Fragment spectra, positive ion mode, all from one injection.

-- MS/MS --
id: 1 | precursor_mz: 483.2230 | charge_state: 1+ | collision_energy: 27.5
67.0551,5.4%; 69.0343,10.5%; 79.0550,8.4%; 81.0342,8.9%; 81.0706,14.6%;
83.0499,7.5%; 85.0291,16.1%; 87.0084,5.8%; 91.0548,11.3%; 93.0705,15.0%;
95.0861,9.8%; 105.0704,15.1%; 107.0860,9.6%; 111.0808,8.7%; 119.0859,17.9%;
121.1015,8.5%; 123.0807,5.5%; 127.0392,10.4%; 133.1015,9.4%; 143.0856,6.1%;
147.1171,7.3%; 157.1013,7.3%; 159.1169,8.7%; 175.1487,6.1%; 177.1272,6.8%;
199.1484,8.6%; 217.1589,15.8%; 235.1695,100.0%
The ion is C24H35O10+. Class: Prenol lipids. Estimated probability 0.97.

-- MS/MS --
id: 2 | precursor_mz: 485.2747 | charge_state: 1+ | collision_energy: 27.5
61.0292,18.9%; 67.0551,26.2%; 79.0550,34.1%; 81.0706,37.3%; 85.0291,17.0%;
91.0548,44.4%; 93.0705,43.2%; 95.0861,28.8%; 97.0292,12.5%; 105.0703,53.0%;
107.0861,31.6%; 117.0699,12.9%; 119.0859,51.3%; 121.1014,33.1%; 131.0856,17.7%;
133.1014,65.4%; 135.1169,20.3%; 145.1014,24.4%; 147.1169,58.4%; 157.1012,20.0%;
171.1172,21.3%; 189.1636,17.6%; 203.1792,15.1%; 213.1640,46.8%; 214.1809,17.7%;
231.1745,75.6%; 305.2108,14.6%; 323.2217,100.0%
The ion is C25H41O9+. Estimated probability 0.97.

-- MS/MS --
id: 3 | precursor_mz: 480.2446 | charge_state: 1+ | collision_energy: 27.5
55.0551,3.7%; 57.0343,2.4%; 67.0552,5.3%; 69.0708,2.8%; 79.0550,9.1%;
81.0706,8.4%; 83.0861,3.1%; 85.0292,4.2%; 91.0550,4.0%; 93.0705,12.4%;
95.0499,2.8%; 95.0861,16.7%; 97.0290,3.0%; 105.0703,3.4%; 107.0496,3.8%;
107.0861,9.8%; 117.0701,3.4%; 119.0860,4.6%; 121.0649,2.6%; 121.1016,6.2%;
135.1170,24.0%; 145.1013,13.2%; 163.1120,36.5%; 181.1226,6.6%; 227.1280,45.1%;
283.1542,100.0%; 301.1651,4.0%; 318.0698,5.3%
C21H38NO11+; most likely C21H34O11 as [M+NH4]+. No structure assigned. Estimated probability 0.98.

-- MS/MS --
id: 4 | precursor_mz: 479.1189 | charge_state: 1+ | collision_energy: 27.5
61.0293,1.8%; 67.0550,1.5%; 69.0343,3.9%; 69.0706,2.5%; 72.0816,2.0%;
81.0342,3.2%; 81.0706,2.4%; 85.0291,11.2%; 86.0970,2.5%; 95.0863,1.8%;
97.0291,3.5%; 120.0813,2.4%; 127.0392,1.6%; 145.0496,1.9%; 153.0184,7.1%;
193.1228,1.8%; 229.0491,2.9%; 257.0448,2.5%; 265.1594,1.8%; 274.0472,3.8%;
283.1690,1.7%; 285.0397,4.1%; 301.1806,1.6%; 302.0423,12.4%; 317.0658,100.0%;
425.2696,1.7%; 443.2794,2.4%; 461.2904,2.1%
Putatively Isorhamnetin-3-O-glucoside (C22H22O12, [M+H]+): COc1cc(-c2oc3cc(O)cc(O)c3c(=O)c2OC2OC(CO)C(O)C(O)C2O)ccc1O A positional isomer or stereoisomer could give the same spectrum. Class: Phenylpropanoids and polyketides / Flavonoids. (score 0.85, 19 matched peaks).

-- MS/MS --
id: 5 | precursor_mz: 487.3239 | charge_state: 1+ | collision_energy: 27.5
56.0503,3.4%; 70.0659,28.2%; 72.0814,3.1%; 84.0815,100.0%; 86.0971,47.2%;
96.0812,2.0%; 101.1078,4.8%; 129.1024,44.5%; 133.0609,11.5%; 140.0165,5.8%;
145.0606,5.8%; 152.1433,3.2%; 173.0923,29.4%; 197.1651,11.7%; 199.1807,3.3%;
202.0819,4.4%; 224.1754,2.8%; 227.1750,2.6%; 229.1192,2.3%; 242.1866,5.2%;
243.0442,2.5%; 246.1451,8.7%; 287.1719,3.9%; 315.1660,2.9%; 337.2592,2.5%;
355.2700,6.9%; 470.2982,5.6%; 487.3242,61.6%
C22H43N6O6+; most likely C22H42N6O6 as [M+H]+. No structure assigned. Estimated probability 0.99.
Candidates for C22H42N6O6 [M+H]+, with the chance of each: CC(C)CC(NC(=O)C(N)CCCCN)C(=O)NC(CC(C)C)C(=O)NC(CC(N)=O)C(=O)O (in silico) 0.07; CCC(C)C(NC(=O)C(N)CCCCN)C(=O)NC(CC(C)C)C(=O)NC(CC(N)=O)C(=O)O (in silico) 0.04; CCC(C)C(NC(=O)C(CC(C)C)NC(=O)C(N)CCCCN)C(=O)NC(CC(N)=O)C(=O)O (in silico) 0.03; CCC(C)C(NC(=O)C(N)CCCCN)C(=O)NC(C(=O)NC(CC(N)=O)C(=O)O)C(C)CC (in silico) 0.03; something else 0.83

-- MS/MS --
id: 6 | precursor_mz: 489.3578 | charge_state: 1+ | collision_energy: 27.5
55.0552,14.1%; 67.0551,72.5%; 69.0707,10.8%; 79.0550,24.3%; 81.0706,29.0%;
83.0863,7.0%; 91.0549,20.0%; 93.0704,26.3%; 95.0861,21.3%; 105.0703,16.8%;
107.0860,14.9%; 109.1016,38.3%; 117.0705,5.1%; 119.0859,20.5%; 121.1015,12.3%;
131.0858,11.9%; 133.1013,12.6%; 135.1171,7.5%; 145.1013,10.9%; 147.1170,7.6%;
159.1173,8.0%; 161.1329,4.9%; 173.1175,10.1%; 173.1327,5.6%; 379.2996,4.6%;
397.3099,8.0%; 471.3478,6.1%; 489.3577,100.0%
The ion is C30H49O5+. Estimated probability 1.00.

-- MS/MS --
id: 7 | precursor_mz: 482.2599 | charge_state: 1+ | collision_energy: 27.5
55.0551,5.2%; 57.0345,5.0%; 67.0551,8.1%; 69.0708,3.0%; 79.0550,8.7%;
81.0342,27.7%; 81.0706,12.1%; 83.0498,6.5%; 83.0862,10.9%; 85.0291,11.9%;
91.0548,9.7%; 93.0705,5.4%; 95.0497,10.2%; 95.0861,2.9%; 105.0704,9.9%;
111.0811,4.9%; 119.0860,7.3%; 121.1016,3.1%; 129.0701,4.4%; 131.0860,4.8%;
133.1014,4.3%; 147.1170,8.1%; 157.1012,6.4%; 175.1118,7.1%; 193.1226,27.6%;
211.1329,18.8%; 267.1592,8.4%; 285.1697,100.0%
C21H40NO11+; most likely C21H36O11 as [M+NH4]+. No structure assigned. Estimated probability 0.97.

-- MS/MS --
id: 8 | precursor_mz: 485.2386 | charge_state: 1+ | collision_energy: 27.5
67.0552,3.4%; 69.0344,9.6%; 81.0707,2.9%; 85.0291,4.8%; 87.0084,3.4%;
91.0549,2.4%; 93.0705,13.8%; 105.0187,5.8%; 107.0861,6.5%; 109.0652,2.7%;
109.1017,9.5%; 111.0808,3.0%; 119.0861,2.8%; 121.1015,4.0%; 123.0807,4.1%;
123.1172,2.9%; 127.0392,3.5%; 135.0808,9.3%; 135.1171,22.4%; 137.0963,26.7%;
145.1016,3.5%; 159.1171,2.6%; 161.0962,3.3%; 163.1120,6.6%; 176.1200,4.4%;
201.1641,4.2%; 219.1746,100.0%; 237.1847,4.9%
The ion is C24H37O10+. Class: Prenol lipids. Estimated probability 1.00.

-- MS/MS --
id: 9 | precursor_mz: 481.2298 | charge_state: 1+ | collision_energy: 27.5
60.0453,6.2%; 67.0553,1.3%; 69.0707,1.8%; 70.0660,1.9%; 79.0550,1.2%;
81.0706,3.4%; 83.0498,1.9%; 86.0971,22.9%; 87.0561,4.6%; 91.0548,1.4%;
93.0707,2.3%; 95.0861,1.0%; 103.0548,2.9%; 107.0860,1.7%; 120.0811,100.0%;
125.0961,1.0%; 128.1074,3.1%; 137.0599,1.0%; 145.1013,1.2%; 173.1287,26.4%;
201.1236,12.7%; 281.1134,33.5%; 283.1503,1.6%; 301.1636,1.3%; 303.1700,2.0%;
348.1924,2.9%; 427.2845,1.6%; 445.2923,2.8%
C22H33N4O8+; most likely C22H32N4O8 as [M+H]+. No structure assigned. Class: Polypeptides. Estimated probability 0.98.
Candidates for C22H32N4O8 [M+H]+, with the chance of each: CC(C)CC(NC(=O)C(N)CO)C(=O)NC(Cc1ccccc1)C(=O)NC(CC(=O)O)C(=O)O (in silico) 0.15; CCC(C)C(NC(=O)C(N)CO)C(=O)NC(Cc1ccccc1)C(=O)NC(CC(=O)O)C(=O)O (in silico) 0.06; something else 0.79

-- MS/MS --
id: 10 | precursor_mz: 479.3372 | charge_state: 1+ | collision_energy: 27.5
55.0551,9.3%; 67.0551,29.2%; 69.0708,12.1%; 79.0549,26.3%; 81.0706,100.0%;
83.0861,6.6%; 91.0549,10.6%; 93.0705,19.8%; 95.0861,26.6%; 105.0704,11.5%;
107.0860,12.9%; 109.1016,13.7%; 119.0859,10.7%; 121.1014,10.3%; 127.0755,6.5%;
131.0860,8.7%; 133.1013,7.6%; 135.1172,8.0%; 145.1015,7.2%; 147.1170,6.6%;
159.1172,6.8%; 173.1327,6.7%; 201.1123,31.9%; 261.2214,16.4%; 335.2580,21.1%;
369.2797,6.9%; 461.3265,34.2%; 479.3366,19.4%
The ion is C28H47O6+. Estimated probability 1.00.

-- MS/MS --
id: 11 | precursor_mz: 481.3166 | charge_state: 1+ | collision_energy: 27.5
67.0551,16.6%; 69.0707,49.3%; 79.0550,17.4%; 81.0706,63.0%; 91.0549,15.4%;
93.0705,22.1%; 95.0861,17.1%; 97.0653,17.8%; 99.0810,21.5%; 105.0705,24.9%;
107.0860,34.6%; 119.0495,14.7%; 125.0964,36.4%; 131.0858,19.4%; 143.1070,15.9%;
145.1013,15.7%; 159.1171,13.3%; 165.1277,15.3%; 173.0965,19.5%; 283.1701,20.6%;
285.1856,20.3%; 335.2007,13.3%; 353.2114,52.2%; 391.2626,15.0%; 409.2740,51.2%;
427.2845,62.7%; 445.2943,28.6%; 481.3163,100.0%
The ion is C27H45O7+. Class: Steroids and steroid derivatives. Estimated probability 1.00.
Candidates for C27H44O7 [M+H]+, with the chance of each: Ecdysterone, CC(C)(O)CCC(O)C(C)(O)C1CCC2(O)C3=CC(=O)C4CC(O)C(O)CC4(C)C3CCC12C 0.12; something else 0.88

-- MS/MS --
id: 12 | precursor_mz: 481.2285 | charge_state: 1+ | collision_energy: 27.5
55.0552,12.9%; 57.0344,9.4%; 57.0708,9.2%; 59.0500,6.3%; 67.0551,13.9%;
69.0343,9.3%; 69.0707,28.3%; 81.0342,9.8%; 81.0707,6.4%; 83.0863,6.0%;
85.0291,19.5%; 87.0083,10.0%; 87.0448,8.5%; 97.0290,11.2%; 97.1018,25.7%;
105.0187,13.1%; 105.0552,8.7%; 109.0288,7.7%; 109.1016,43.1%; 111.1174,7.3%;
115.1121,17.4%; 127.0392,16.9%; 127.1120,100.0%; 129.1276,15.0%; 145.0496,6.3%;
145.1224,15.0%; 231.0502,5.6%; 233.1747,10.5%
The ion is C21H37O12+. Estimated probability 0.98.

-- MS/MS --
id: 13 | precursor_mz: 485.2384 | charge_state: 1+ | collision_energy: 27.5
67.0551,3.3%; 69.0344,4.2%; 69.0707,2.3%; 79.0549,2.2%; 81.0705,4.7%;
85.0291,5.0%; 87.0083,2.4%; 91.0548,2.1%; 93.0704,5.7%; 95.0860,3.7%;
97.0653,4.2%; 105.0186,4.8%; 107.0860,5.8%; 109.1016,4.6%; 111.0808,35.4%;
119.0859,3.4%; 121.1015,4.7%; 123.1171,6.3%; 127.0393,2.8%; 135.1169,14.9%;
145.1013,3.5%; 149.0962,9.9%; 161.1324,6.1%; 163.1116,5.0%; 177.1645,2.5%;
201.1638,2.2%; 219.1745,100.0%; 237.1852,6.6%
The ion is C24H37O10+. Class: Prenol lipids. Estimated probability 1.00.

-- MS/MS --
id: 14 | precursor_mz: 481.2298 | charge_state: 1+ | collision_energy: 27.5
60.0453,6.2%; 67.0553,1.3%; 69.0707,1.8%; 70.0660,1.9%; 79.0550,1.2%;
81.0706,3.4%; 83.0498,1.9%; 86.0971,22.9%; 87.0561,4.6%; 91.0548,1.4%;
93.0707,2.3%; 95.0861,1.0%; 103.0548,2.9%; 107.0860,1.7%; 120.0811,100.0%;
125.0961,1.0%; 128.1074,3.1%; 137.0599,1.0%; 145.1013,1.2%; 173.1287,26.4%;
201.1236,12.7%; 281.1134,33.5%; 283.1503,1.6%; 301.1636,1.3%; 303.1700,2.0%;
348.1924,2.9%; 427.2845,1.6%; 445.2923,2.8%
C22H33N4O8+; most likely C22H32N4O8 as [M+H]+. No structure assigned. Class: Polypeptides. Estimated probability 0.98.
Candidates for C22H32N4O8 [M+H]+, with the chance of each: CC(C)CC(NC(=O)C(N)CO)C(=O)NC(Cc1ccccc1)C(=O)NC(CC(=O)O)C(=O)O (in silico) 0.15; CCC(C)C(NC(=O)C(N)CO)C(=O)NC(Cc1ccccc1)C(=O)NC(CC(=O)O)C(=O)O (in silico) 0.06; something else 0.79

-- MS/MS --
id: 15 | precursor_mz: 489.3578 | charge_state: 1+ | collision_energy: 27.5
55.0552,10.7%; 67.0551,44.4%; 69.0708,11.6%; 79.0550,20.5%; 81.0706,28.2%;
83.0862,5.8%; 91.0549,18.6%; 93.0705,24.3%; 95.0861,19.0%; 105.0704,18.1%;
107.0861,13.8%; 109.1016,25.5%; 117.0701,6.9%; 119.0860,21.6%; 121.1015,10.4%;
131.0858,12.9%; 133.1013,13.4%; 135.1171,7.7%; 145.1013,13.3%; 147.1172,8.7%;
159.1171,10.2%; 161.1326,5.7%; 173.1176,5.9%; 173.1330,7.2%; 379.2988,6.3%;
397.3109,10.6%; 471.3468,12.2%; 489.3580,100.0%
The ion is C30H49O5+. Estimated probability 1.00.

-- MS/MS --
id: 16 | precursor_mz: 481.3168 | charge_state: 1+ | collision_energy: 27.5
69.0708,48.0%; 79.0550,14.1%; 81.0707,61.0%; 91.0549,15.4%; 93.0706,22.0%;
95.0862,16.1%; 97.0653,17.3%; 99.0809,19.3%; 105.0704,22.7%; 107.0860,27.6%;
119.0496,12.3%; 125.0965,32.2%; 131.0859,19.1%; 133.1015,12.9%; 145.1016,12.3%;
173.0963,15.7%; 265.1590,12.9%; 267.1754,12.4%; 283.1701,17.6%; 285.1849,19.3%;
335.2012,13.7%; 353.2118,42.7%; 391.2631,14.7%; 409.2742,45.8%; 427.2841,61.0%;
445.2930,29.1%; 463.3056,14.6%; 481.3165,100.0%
The ion is C27H45O7+. Class: Steroids and steroid derivatives. Estimated probability 1.00.
Candidates for C27H44O7 [M+H]+, with the chance of each: Ecdysterone, CC(C)(O)CCC(O)C(C)(O)C1CCC2(O)C3=CC(=O)C4CC(O)C(O)CC4(C)C3CCC12C 0.12; something else 0.88

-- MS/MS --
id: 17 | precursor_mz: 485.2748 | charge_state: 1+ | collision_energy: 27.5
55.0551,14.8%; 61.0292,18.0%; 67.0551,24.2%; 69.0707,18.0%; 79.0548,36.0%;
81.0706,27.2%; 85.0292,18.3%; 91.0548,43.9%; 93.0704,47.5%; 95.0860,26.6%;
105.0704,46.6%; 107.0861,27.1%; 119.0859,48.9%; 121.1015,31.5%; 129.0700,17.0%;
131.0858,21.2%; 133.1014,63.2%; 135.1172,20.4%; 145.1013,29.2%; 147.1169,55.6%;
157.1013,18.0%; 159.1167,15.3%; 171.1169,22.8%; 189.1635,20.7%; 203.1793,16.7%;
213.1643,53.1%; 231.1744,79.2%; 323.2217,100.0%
The ion is C25H41O9+. Estimated probability 0.97.

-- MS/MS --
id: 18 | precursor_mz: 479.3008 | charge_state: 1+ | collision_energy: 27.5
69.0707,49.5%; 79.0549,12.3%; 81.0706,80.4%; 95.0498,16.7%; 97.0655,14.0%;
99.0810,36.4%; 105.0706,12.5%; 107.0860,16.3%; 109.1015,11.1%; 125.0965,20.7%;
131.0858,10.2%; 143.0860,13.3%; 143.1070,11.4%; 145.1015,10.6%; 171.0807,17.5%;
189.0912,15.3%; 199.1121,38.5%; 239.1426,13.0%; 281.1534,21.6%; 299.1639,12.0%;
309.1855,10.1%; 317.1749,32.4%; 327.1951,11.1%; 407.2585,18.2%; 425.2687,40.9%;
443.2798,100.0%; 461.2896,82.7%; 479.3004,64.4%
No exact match. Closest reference: Ecdysterone, CC(C)(O)CCC(O)C(C)(O)C1CCC2(O)C3=CC(=O)C4CC(O)C(O)CC4(C)C3CCC12C ([M+H-H2O]+ 463.3054), shifted by +15.9949 (+O). That gives C27H43O7+. The link is tentative.

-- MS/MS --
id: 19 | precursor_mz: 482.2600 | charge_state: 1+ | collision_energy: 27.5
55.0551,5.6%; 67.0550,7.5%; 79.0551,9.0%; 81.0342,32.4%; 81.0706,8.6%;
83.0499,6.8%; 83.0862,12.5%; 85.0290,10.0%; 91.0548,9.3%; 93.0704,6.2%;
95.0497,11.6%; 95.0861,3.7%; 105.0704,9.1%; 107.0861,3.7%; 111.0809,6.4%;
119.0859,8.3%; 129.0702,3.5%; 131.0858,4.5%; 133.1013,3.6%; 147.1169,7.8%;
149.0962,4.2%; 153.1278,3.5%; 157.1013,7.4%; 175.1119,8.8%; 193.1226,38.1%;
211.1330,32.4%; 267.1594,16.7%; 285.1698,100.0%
C21H40NO11+; most likely C21H36O11 as [M+NH4]+. No structure assigned. Estimated probability 0.97.

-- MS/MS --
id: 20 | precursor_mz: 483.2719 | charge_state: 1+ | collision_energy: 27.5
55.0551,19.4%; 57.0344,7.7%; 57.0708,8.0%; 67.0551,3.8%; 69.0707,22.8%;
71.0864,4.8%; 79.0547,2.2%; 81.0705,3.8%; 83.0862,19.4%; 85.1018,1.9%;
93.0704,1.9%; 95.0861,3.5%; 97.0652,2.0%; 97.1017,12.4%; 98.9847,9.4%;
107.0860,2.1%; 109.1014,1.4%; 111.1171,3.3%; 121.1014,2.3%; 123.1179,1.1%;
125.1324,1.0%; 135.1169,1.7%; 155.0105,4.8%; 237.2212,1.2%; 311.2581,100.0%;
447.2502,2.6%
C22H44O9P+; most likely C22H43O9P as [M+H]+. No structure assigned. Class: Glycerophospholipids. Estimated probability 0.98.

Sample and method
Study organism: Solanum nigrum
MS platform: Q Exactive
Study: Reference metabolome of Solanum nigrum, several tissues, redundant spectra removed
